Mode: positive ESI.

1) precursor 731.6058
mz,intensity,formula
91.0369,130,
120.0812,133,C8H10N+
126.0564,161,
133.1073,168,
144.0639,128,
172.1089,161,
177.1286,133,
184.0731,999,C5H15NO4P+
185.0773,133,
186.0819,355,
197.1325,151,C15H17+
204.0872,500,
227.9049,123,
264.2715,135,
270.8095,128,
295.1954,130,
311.1255,175,
334.2137,147,C16H33NO4P+
343.1359,133,
347.2909,213,
376.3122,159,
389.2977,244,
391.3322,170,
405.3125,147,C22H46O4P+
415.2697,128,
447.2653,135,
695.1546,137,
711.5869,137,
Call: SM 36:1;O2, C41H83N2O6P, [M+H]+; sphingomyelin by its class-specific fragments. Observed at 546 s.

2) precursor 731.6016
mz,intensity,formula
86.0985,140,
104.1061,135,C5H14NO+
109.1021,81,C8H13+
119.0791,91,
125.0057,88,
184.0281,98,
184.0726,999,C5H15NO4P+
228.9715,74,
240.2300,96,
247.2779,79,
256.8191,81,
315.9900,82,
333.1099,79,
337.1127,119,
432.2921,82,
449.3361,72,
459.3184,81,
467.3067,86,
544.4830,112,C32H67NO3P+
547.4742,98,
549.2524,89,
562.3883,77,
565.8727,75,
603.0691,74,
620.4984,86,C34H71NO6P+
727.6910,88,
728.4996,74,
731.6018,75,C41H84N2O6P+ (precursor)
Call: SM 36:1;O2, C41H83N2O6P, [M+H]+; sphingomyelin by its class-specific fragments. Observed at 568 s.

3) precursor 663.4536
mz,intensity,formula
96.0913,27,
117.0885,30,
186.1209,36,
203.1303,27,
240.1710,35,
299.2525,33,
307.1079,30,
327.0780,33,C18H16O4P+
370.2359,30,
383.1373,75,
384.1433,38,
439.2004,337,
439.2518,34,
440.2101,103,C26H33O4P+•
489.8476,28,
495.2654,999,C30H40O4P+
495.3316,40,
496.2665,319,
497.2725,46,
503.5053,29,
551.3259,850,C34H48O4P+
552.3282,330,
553.3369,78,
567.3101,29,
607.3918,425,C38H56O4P+ loss of C4H8
608.3911,209,
661.4747,32,
663.4530,274,C42H64O4P+ (precursor)
Call: [M+H]+, C42H63O4P, CC(C)(C)c1ccc(OP(=O)(Oc2ccc(C(C)(C)C)cc2C(C)(C)C)Oc2ccc(C(C)(C)C)cc2C(C)(C)C)c(C(C)(C)C)c1, Tris(2,4-di-tert-butylphenyl)phosphate [level 2]. Observed at 593 s.

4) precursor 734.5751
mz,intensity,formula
101.0605,89,C5H9O2+
156.0937,92,
158.9638,98,
264.2660,434,
272.2584,165,C16H34NO2+
282.2782,602,C18H36NO+
283.2794,278,
300.2889,360,C18H38NO2+
301.2913,93,
315.2704,107,
318.2974,123,
319.3020,87,
342.7783,89,
344.2804,107,C19H38NO4+
349.0225,111,
529.1503,87,
536.5010,351,
537.5078,168,
538.5016,117,
547.5338,107,
554.3084,108,
554.5120,999,C34H68NO4+
555.5215,455,
556.5164,228,
572.5226,709,C34H70NO5+
573.5246,467,C38H69O3+
574.5143,101,
591.3802,93,
Call: Ion C40H80NO10+, likely [M+H]+ of C40H79NO10; structure open. Class: Sphingolipids. Estimated probability 0.92. Observed at 613 s.

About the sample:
Sample origin: Mus musculus
Instrument: maXis
Extract: methanol-water (7:3)
Method: C18 reverse phase, ESI positive, maXis impact HD
Material: duodenum tissue
Genotype: specific pathogen free
Study: GF vs. SPF Mouse Duodenum
